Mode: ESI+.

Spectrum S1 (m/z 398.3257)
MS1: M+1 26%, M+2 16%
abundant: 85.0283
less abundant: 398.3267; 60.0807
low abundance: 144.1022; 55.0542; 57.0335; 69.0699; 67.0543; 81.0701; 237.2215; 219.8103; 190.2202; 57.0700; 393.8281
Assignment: Composition C23H44NO4+; not identified further. Class: Fatty Acyls. RT 55 s. CE 50.
Fragment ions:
  60.0807 = C3H10N+
  85.0283 = C4H5O2+
  398.3267 = precursor

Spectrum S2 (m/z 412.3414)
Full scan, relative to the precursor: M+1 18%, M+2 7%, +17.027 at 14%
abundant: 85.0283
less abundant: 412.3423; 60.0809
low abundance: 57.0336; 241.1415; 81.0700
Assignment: Composition C24H46NO4+; not identified further. Class: Fatty Acyls. RT 55 s. CE 50.
Fragment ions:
  60.0809 = C3H10N+
  85.0283 = C4H5O2+
  412.3423 = precursor

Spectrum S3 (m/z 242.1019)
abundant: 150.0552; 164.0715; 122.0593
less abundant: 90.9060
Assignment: Composition C11H16NO5+; not identified further. RT 55 s. CE 50.
Fragment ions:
  122.0593 = C7H8NO+
  150.0552 = C8H8NO2+ (loss of C3H8O3)

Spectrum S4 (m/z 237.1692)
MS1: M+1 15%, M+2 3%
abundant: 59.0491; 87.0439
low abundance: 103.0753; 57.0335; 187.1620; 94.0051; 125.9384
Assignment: Ion C11H25O5+, likely [M+H]+ of C11H24O5; structure open. Class: Organooxygen compounds. RT 55 s. CE 50.
Fragment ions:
  57.0335 = C3H5O+
  59.0491 = C3H7O+
  87.0439 = C4H7O2+
  103.0753 = C5H11O2+
Possible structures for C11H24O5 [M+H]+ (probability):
  1,1-diethoxy-2-[2-(2-methoxyethoxy)ethoxy]ethane, CCOC(COCCOCCOC)OCC 36%
  none of these 64%

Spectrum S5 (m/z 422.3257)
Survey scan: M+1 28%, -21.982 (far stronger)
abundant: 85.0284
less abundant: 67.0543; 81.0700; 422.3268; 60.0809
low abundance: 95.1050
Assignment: Composition C25H44NO4+; not identified further. Class: Fatty Acyls. RT 56 s. CE 50.
Fragment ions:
  60.0809 = C3H10N+
  67.0543 = C5H7+
  81.0700 = C6H9+
  85.0284 = C4H5O2+
  422.3268 = precursor

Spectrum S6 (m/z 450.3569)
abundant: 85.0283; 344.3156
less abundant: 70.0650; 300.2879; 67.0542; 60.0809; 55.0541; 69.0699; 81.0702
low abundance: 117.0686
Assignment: Composition C27H48NO4+; not identified further. Class: Fatty Acyls. RT 56 s. CE 50.
Fragment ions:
  55.0541 = C4H7+
  60.0809 = C3H10N+
  67.0542 = C5H7+
  69.0699 = C5H9+
  70.0650 = C4H8N+
  81.0702 = C6H9+
  85.0283 = C4H5O2+
  344.3156 = C20H42NO3+

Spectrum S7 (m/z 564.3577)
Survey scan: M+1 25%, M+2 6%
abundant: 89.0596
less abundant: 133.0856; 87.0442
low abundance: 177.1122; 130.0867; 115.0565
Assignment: dodecaethylene glycol, OCCOCCOCCOCCOCCOCCOCCOCCOCCOCCOCCOCCO; C24H50O13, [M+NH4]+. No standard was run. Class: Organooxygen compounds. RT 57 s. CE 50.
Fragment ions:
  87.0442 = C4H7O2+
  89.0596 = C4H9O2+ (piece *CCOCCO)
  133.0856 = C6H13O3+ (piece *CCOCCOCCO)
  177.1122 = C8H17O4+ (piece *CCOCCOCCOCCO)
Possible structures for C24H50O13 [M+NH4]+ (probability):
  dodecaethylene glycol, OCCOCCOCCOCCOCCOCCOCCOCCOCCOCCOCCOCCO 96%
  none of these 4%

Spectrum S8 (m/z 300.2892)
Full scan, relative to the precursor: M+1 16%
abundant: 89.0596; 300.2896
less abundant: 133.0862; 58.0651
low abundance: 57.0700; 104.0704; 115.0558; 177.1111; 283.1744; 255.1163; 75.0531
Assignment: Composition C18H38NO2+; not identified further. May be an in-source fragment. RT 57 s. CE 50.
Fragment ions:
  57.0700 = C4H9+
  58.0651 = C3H8N+
  104.0704 = C4H10NO2+
  300.2896 = precursor

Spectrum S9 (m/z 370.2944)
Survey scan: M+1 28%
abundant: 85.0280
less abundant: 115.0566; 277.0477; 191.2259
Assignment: Composition C21H40NO4+; not identified further. RT 58 s. CE 50.
Fragment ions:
  85.0280 = C4H5O2+

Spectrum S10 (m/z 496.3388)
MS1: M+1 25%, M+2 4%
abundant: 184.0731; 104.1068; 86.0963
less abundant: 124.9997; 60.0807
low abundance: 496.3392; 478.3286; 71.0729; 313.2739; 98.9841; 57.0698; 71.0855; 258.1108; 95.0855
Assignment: [M+H]+ of LPC 16:0, C24H50NO7P (rule-based lipid annotation). RT 58 s. CE 50.
Fragment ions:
  60.0807 = C3H10N+
  86.0963 = C5H12N+
  104.1068 = C5H14NO+
  124.9997 = C2H6O4P+
  184.0731 = C5H15NO4P+
  478.3286 = C24H49NO6P+ (loss of H2O)
  496.3392 = precursor

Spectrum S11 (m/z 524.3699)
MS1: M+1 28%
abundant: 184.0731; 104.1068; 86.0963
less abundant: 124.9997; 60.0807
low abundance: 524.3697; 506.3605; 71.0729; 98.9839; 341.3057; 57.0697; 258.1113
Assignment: Level 3: LPC 18:0 | C26H54NO7P | [M+H]+. Branching and the place of the chain on the backbone are not determined. RT 58 s. CE 50.
Fragment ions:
  60.0807 = C3H10N+
  86.0963 = C5H12N+
  104.1068 = C5H14NO+
  124.9997 = C2H6O4P+
  184.0731 = C5H15NO4P+
  506.3605 = C26H53NO6P+ (loss of H2O)
  524.3697 = precursor

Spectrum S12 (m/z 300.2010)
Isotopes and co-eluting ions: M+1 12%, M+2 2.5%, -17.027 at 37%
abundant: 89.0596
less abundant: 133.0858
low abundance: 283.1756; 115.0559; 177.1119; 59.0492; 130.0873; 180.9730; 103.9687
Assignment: Hexaethylene glycol, OCCOCCOCCOCCOCCOCCO; C12H26O7, [M+NH4]+. No standard was run. Class: Organooxygen compounds. RT 58 s. CE 50.
Fragment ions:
  89.0596 = C4H9O2+ (piece *CCOCCO)
  133.0858 = C6H13O3+ (piece *CCOCCOCCO)
  283.1756 = C12H27O7+ (loss of NH3)
Possible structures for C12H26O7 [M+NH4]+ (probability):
  Hexaethylene glycol, OCCOCCOCCOCCOCCOCCO 92%
  none of these 8%

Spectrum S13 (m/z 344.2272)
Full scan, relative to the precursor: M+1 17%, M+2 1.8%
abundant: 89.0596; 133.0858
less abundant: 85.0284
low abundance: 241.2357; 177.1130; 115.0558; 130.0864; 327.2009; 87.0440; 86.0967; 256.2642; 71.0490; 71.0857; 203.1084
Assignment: heptaethylene glycol, OCCOCCOCCOCCOCCOCCOCCO; C14H30O8, [M+NH4]+. No standard was run. Class: Organooxygen compounds. RT 58 s. CE 50.
Fragment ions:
  85.0284 = C4H5O2+
  87.0440 = C4H7O2+
  89.0596 = C4H9O2+ (piece *CCOCCO)
  133.0858 = C6H13O3+ (piece *CCOCCOCCO)
  327.2009 = C14H31O8+ (loss of NH3)
Possible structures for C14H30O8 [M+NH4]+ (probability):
  heptaethylene glycol, OCCOCCOCCOCCOCCOCCOCCO 92%
  none of these 8%

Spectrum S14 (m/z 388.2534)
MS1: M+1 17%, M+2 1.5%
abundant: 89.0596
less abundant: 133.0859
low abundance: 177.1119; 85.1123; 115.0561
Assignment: Octaethylene glycol, OCCOCCOCCOCCOCCOCCOCCOCCO; C16H34O9, [M+NH4]+. No standard was run. Class: Organooxygen compounds. RT 58 s. CE 50.
Fragment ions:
  89.0596 = C4H9O2+ (piece *CCOCCO)
  133.0859 = C6H13O3+ (piece *CCOCCOCCO)
  177.1119 = C8H17O4+ (piece *CCOCCOCCOCCO)
Possible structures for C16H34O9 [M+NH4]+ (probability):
  Octaethylene glycol, OCCOCCOCCOCCOCCOCCOCCOCCO 91%
  none of these 9%

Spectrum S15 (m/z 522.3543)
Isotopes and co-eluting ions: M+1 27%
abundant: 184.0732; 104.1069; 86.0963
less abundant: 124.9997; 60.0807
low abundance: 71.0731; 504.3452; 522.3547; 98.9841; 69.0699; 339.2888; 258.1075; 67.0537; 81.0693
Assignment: Level 3: LPC 18:1 | C26H52NO7P | [M+H]+. RT 58 s. CE 50.
Fragment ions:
  60.0807 = C3H10N+
  86.0963 = C5H12N+
  104.1069 = C5H14NO+
  124.9997 = C2H6O4P+
  184.0732 = C5H15NO4P+
  504.3452 = C26H51NO6P+ (loss of H2O)
  522.3547 = precursor

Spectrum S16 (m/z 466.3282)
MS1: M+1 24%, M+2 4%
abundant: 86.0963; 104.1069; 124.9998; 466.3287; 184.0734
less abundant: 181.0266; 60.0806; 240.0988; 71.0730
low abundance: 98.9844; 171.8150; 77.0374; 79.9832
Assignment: [M+H]+ of LPC O-15:1, C23H48NO6P. RT 59 s. CE 50.
Fragment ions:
  60.0806 = C3H10N+
  86.0963 = C5H12N+
  98.9844 = H4O4P+
  104.1069 = C5H14NO+
  124.9998 = C2H6O4P+
  181.0266 = C5H10O5P+
  184.0734 = C5H15NO4P+
  240.0988 = C8H19NO5P+
  466.3287 = precursor

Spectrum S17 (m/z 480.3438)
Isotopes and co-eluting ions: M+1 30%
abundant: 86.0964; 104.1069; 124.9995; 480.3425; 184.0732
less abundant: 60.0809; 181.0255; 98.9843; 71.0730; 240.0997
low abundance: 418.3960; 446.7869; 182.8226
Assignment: Ion C24H51NO6P+, likely [M+H]+ of C24H50NO6P; structure open. Class: Glycerophospholipids. RT 59 s. CE 50.
Fragment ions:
  60.0809 = C3H10N+
  86.0964 = C5H12N+
  98.9843 = H4O4P+
  104.1069 = C5H14NO+
  124.9995 = C2H6O4P+
  181.0255 = C5H10O5P+
  184.0732 = C5H15NO4P+
  240.0997 = C8H19NO5P+
  480.3425 = precursor

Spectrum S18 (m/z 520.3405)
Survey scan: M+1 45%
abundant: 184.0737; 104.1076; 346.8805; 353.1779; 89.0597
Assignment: Level 3: LPC 18:2 | C26H50NO7P | [M+H]+. The chain is known only by its carbons and double bonds. RT 60 s. CE 50.
Fragment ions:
  104.1076 = C5H14NO+
  184.0737 = C5H15NO4P+

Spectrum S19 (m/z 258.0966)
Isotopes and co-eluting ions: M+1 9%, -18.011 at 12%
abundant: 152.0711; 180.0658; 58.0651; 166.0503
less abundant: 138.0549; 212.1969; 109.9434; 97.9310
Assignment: Composition C11H16NO6+; not identified further. This ion alone may not settle the call. RT 61 s. CE 50.
Fragment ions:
  58.0651 = C3H8N+
  138.0549 = C7H8NO2+
  152.0711 = C8H10NO2+
  166.0503 = C8H8NO3+ (loss of C3H8O3)
  180.0658 = C9H10NO3+ (loss of C2H6O3)

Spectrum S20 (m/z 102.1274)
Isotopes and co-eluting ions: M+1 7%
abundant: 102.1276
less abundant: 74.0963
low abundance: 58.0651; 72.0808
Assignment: Ion C6H16N+, likely [M+H]+ of C6H15N; structure open. Class: Organonitrogen compounds. RT 61 s. CE 50.
Fragment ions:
  58.0651 = C3H8N+ (loss of C3H8)
  72.0808 = C4H10N+ (loss of C2H6)
  74.0963 = C4H12N+ (loss of C2H4)
  102.1276 = precursor
Possible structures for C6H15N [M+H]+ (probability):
  Triethylamine, CCN(CC)CC 45%
  none of these 55%

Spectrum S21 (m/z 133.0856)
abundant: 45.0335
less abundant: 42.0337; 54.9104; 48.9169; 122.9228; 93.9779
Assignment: Composition C6H13O3+; not identified further. May be an in-source fragment. RT 61 s. CE 50.
Fragment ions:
  45.0335 = C2H5O+ (loss of C4H8O2)

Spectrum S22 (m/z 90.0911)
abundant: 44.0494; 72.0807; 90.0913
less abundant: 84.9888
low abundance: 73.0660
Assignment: Ion C4H12NO+, likely [M+H]+ of C4H11NO; structure open. RT 64 s. CE 50.
Fragment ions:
  44.0494 = C2H6N+ (loss of C2H6O)
  72.0807 = C4H10N+ (loss of H2O)
  90.0913 = precursor
Possible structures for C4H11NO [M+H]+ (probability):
  Dimethylethanolamine, CN(C)CCO 23%
  2-ethoxyethanamine, CCOCCN 17%
  3-aminobutan-1-ol, CC(N)CCO 5%
  2-(ethylamino)ethanol, CCNCCO 3%
  3-(methylamino)propan-1-ol, CNCCCO 3%
  none of these 49%

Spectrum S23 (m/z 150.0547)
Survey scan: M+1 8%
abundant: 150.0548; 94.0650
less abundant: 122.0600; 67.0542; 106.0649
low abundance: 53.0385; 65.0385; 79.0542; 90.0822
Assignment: Composition C8H8NO2+; not identified further. Class: Pyridines and derivatives. RT 66 s. CE 50.
Fragment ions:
  53.0385 = C4H5+ (loss of C4H3NO2)
  65.0385 = C5H5+ (loss of C3H3NO2)
  67.0542 = C5H7+ (loss of C3HNO2)
  79.0542 = C6H7+ (loss of C2HNO2)
  94.0650 = C6H8N+ (loss of C2O2)
  106.0649 = C7H8N+ (loss of CO2)
  122.0600 = C7H8NO+ (loss of CO)
  150.0548 = precursor

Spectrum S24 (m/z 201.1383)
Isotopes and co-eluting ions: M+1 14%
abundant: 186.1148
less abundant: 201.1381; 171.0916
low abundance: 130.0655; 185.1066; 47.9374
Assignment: Ion C13H17N2+, likely [M+H]+ of C13H16N2; structure open. RT 67 s. CE 50.
Fragment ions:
  130.0655 = C9H8N+ (loss of C4H9N)
  171.0916 = C11H11N2+ (loss of C2H6)
  185.1066 = C12H13N2+ (loss of CH4)
  186.1148 = C12H14N2+•
  201.1381 = precursor

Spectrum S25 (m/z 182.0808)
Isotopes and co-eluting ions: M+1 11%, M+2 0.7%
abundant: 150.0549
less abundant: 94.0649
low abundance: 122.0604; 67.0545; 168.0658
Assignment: Ion C9H12NO3+, likely [M+H]+ of C9H11NO3; structure open. RT 69 s. CE 50.
Fragment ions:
  94.0649 = C6H8N+ (loss of C3H4O3)
  122.0604 = C7H8NO+ (loss of C2H4O2)
  150.0549 = C8H8NO2+ (loss of CH4O)
Possible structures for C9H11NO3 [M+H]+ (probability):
  3-hydroxy-5-(methoxymethyl)-2-methylpyridine-4-carbaldehyde, COCc1cnc(C)c(O)c1C=O 13%
  1-methoxy-6-methyl-1,3-dihydrofuro[3,4-c]pyridin-7-ol, COC1OCc2cnc(C)c(O)c21 7%
  none of these 80%

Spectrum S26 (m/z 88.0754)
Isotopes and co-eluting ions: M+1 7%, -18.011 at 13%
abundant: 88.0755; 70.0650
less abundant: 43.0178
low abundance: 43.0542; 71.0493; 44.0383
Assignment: Ion C4H10NO+, likely [M+H]+ of C4H9NO; structure open. RT 72 s. CE 50.
Fragment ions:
  43.0178 = C2H3O+ (loss of C2H7N)
  43.0542 = C3H7+ (loss of CH3NO)
  70.0650 = C4H8N+ (loss of H2O)
  71.0493 = C4H7O+ (loss of NH3)
  88.0755 = precursor
Possible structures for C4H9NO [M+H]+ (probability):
  3-aminobutan-2-one, CC(=O)C(C)N 19%
  none of these 81%

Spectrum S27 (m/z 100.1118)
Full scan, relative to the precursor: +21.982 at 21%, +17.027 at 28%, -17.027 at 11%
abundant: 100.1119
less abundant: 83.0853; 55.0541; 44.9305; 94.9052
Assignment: Composition C6H14N+; not identified further. RT 73 s. CE 50.
Fragment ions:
  55.0541 = C4H7+ (loss of C2H7N)
  83.0853 = C6H11+ (loss of NH3)
  100.1119 = precursor

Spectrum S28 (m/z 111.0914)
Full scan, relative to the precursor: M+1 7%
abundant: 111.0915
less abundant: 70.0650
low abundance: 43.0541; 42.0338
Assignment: Composition C6H11N2+; not identified further. RT 74 s. CE 50.
Fragment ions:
  43.0541 = C3H7+ (loss of C3H4N2)
  70.0650 = C4H8N+ (loss of C2H3N)
  111.0915 = precursor

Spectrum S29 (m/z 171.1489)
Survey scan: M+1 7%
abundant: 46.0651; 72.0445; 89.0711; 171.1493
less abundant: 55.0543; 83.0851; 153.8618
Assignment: 3-Cyclohexyl-1,1-dimethylurea, CN(C)C(=O)NC1CCCCC1; C9H18N2O, [M+H]+. No standard was run. Class: Organic carbonic acids and derivatives. RT 76 s. CE 50.
Fragment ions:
  46.0651 = C2H8N+
  55.0543 = C4H7+
  72.0445 = C3H6NO+ (loss of C6H13N)
  83.0851 = C6H11+ (piece *C1CCCCC1)
  89.0711 = C3H9N2O+ (loss of C6H10)
  171.1493 = precursor
Possible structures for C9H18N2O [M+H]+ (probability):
  3-Cyclohexyl-1,1-dimethylurea, CN(C)C(=O)NC1CCCCC1 92%
  none of these 8%

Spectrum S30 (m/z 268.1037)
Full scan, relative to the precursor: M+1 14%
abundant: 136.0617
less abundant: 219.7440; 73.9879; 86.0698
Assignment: Composition C10H14N5O4+; not identified further. RT 77 s. CE 50.
Fragment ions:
  73.9879 = CNO3+
  136.0617 = C5H6N5+
Possible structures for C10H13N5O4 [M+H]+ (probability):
  2-(hydroxymethyl)-5-(2-imino-1H-purin-9-yl)oxolane-3,4-diol, N=c1nc2c(c[nH]1)ncn2C1OC(CO)C(O)C1O 15%
  Adenosine, Nc1ncnc2c1ncn2C1OC(CO)C(O)C1O 5%
  2-(6-aminopurin-9-yl)oxane-3,4,5-triol, Nc1ncnc2c1ncn2C1OCC(O)C(O)C1O 4%
  none of these 76%

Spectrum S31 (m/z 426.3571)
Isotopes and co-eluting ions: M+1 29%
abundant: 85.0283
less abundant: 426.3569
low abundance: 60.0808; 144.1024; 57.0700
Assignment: Composition C25H48NO4+; not identified further. Class: Fatty Acyls. RT 81 s. CE 50.
Fragment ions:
  60.0808 = C3H10N+
  85.0283 = C4H5O2+
  144.1024 = C7H14NO2+
  426.3569 = precursor

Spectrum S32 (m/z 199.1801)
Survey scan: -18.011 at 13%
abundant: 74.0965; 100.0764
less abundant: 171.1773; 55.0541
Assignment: Ion C11H23N2O+, likely [M+H]+ of C11H22N2O; structure open. Class: Organic carbonic acids and derivatives. RT 81 s. CE 50.
Fragment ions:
  55.0541 = C4H7+
  74.0965 = C4H12N+
  100.0764 = C5H10NO+ (loss of C6H13N)
Possible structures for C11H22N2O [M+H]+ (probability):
  3-cyclohexyl-1,1-diethylurea, CCN(CC)C(=O)NC1CCCCC1 47%
  none of these 53%

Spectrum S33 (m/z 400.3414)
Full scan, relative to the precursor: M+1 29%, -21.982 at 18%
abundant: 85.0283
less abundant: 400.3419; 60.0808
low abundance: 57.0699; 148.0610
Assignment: Composition C23H46NO4+; not identified further. Class: Fatty Acyls. RT 81 s. CE 50.
Fragment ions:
  57.0699 = C4H9+
  60.0808 = C3H10N+
  85.0283 = C4H5O2+
  400.3419 = precursor

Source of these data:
Acquired on: Thermo Orbitrap Exploris 240
Run type: pooled QC
Sample: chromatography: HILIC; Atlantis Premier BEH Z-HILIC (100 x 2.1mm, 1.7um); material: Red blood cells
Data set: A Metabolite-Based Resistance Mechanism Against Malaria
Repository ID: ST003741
